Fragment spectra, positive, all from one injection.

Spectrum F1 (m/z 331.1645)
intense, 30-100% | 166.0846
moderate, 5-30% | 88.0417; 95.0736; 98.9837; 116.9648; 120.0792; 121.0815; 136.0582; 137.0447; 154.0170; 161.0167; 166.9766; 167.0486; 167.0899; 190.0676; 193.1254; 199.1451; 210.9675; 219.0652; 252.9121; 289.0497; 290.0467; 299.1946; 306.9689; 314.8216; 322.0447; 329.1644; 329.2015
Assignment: The ion is C18H23N2O4+. Confidence 0.97. Eluted at 75 s.
Peaks:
- m/z 199.1451 C15H19+
- m/z 167.0486 C12H7O+
- m/z 166.0846 C9H12NO2+
- m/z 136.0582 C4H10NO4+
- m/z 120.0792 C8H10N+

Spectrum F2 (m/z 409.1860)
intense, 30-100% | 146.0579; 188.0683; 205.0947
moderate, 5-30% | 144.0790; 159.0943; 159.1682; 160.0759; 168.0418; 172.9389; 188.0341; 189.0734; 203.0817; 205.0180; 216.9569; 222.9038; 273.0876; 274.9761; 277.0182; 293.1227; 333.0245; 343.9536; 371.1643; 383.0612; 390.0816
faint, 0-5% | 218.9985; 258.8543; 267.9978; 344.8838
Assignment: The ion is C22H25N4O4+. Confidence 0.97. Eluted at 172 s.
Peaks:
- m/z 293.1227 C13H17N4O4+
- m/z 205.0947 C11H13N2O2+
- m/z 188.0683 C11H10NO2+
- m/z 188.0341 C10H6NO3+
- m/z 144.0790 C10H10N+

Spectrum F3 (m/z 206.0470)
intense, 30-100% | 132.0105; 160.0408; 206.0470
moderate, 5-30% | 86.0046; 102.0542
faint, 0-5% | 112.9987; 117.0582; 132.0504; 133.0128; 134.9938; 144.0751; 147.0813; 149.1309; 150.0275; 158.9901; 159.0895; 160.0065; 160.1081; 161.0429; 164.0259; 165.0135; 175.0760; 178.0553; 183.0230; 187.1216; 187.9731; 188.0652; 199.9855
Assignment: Ion C7H12NO4S+, likely [M+H]+ of C7H11NO4S; structure open. Likely class: Carboxylic acids and derivatives. Confidence 0.93. Eluted at 212 s.
Structure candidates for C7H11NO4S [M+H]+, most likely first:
- 0.18 2-ethoxycarbonyl-1,3-thiazolidine-4-carboxylic acid, CCOC(=O)C1NC(C(=O)O)CS1
- 0.09 CC(C(=O)O)C1NC(C(=O)O)CS1 (in silico)
- 0.73 none of these
Peaks:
- m/z 206.0470 C7H12NO4S+ precursor
- m/z 160.0408 C6H10NO2S+ loss of CH2O2
- m/z 132.0105 C4H6NO2S+ loss of C3H6O2
- m/z 102.0542 C4H8NO2+
- m/z 86.0046 C3H4NS+

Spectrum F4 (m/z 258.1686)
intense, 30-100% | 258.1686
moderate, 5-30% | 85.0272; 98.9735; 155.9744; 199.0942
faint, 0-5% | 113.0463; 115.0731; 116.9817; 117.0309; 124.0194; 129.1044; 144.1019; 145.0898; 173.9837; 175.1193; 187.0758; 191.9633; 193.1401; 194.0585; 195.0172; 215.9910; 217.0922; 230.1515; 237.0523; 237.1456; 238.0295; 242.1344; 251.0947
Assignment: [M+H]+ of CAR 6:1, C13H23NO4 (rule-based lipid annotation). Eluted at 228 s.
Peaks:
- m/z 258.1686 C13H24NO4+ precursor
- m/z 199.0942 C10H15O4+ loss of C3H9N
- m/z 144.1019 C7H14NO2+
- m/z 85.0272 C4H5O2+

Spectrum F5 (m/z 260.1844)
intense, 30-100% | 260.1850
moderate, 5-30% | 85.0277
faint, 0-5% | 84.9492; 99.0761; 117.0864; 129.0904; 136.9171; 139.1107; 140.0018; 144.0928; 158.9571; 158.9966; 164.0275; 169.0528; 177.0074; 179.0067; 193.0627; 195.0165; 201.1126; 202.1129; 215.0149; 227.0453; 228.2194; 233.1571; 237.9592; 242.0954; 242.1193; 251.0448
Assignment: The ion is C13H26NO4+. Likely class: Fatty Acyls. Confidence 0.99. Eluted at 242 s.
Peaks:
- m/z 260.1850 C13H26NO4+ precursor
- m/z 139.1107 C9H15O+
- m/z 129.0904 C7H13O2+
- m/z 85.0277 C4H5O2+

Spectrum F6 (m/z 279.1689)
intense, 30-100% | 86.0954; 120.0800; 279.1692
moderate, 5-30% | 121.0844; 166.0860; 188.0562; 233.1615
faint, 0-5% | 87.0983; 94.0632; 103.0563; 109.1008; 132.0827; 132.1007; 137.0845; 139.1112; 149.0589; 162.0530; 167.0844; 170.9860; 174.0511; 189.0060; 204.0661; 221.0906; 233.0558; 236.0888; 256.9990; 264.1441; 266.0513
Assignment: Tentative: H-Leu-Phe-OH (C15H22N2O3, [M+H]+), CC(C)CC(N)C(=O)NC(Cc1ccccc1)C(=O)O, or a close isomer. Alternative with the same formula: Phenylalanylisoleucine (CCC(C)C(NC(=O)C(N)Cc1ccccc1)C(=O)O). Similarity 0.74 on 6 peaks. Eluted at 249 s.
Peaks:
- m/z 279.1692 C15H23N2O3+ precursor
- m/z 166.0860 C9H12NO2+
- m/z 120.0800 C8H10N+
- m/z 94.0632 C6H8N+
- m/z 86.0954 C5H12N+

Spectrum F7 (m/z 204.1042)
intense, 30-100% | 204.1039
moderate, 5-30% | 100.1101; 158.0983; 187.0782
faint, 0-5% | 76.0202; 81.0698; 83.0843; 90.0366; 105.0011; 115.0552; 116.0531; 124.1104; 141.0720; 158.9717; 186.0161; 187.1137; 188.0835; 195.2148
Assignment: Ion C9H18NO2S+, likely [M+H]+ of C9H17NO2S; structure open. Confidence 0.98. Eluted at 261 s.
Structure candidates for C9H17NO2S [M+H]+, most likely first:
- 0.25 2-pentyl-1,3-thiazolidine-4-carboxylic acid, CCCCCC1NC(C(=O)O)CS1
- 0.10 2-pentan-2-yl-1,3-thiazolidine-4-carboxylic acid, CCCC(C)C1NC(C(=O)O)CS1
- 0.06 CC(C)CCC1NC(C(=O)O)CS1 (in silico)
- 0.59 none of these
Peaks:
- m/z 204.1039 C9H18NO2S+ precursor
- m/z 187.0782 C9H15O2S+ loss of NH3
- m/z 158.0983 C8H16NS+ loss of CH2O2
- m/z 141.0720 C8H13S+ loss of CH5NO2
- m/z 116.0531 C5H10NS+ loss of C4H8O2
- m/z 100.1101 C6H14N+
- m/z 90.0366 C3H8NS+
- m/z 83.0843 C6H11+
- m/z 81.0698 C6H9+
- m/z 76.0202 C2H6NS+

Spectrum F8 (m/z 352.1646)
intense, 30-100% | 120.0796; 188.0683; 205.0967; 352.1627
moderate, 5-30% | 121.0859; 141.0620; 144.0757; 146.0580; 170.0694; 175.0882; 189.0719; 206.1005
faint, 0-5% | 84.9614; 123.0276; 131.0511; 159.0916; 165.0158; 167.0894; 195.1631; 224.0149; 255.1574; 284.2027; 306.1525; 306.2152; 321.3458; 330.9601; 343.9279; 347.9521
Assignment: C20H21N3O3, [M+H]+: H-phe-trp-oh or an isomer (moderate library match). NC(Cc1ccccc1)C(=O)NC(Cc1c[nH]c2ccccc12)C(=O)O. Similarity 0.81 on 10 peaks. Eluted at 265 s.
Peaks:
- m/z 352.1627 C20H22N3O3+ precursor
- m/z 205.0967 C11H13N2O2+
- m/z 188.0683 C11H10NO2+
- m/z 159.0916 C10H11N2+
- m/z 146.0580 C9H8NO+
- m/z 144.0757 C5H10N3O2+
- m/z 120.0796 C8H10N+

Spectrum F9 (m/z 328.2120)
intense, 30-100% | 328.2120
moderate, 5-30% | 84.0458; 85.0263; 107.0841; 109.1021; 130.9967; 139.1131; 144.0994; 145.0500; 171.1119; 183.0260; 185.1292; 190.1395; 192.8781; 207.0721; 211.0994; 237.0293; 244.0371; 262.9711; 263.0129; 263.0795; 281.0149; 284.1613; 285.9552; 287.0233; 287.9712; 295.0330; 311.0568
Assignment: acylcarnitine; CAR 10:2;O; C17H29NO5; [M+H]+. Eluted at 282 s.
Peaks:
- m/z 328.2120 C17H30NO5+ precursor
- m/z 284.1613 C15H24O5+•
- m/z 145.0500 C9H7NO+•
- m/z 130.9967 C4H3O5+
- m/z 107.0841 C8H11+

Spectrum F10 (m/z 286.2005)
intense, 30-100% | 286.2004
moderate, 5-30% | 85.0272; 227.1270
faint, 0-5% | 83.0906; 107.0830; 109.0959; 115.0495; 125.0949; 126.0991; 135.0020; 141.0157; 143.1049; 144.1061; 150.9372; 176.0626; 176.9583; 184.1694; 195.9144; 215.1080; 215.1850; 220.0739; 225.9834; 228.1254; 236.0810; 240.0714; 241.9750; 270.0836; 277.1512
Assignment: The ion is C15H28NO4+. Likely class: Fatty Acyls. Confidence 1.00. Eluted at 295 s.
Peaks:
- m/z 286.2004 C15H28NO4+ precursor
- m/z 227.1270 C12H19O4+ loss of C3H9N
- m/z 184.1694 C11H22NO+
- m/z 143.1049 C8H15O2+
- m/z 125.0949 C8H13O+
- m/z 85.0272 C4H5O2+

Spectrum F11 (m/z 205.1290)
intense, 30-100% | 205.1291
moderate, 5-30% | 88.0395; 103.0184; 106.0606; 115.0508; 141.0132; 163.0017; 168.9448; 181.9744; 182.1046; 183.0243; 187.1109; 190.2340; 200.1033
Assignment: No confident match or formula. Eluted at 296 s.

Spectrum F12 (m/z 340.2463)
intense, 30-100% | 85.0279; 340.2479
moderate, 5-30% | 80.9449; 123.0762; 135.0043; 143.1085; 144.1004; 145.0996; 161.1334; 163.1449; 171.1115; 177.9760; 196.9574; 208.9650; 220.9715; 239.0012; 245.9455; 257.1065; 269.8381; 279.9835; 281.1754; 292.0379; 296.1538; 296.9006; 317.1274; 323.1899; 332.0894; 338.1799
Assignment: Lipid: CAR 12:2 (C19H33NO4, [M+H]+). Eluted at 379 s.
Peaks:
- m/z 340.2479 C19H34NO4+ precursor
- m/z 145.0996 C11H13+
- m/z 144.1004 C7H14NO2+
- m/z 85.0279 C4H5O2+

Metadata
Sample origin: Mus musculus
Acquired on: maXis
Data set: CalTech murine model autism study
Keywords: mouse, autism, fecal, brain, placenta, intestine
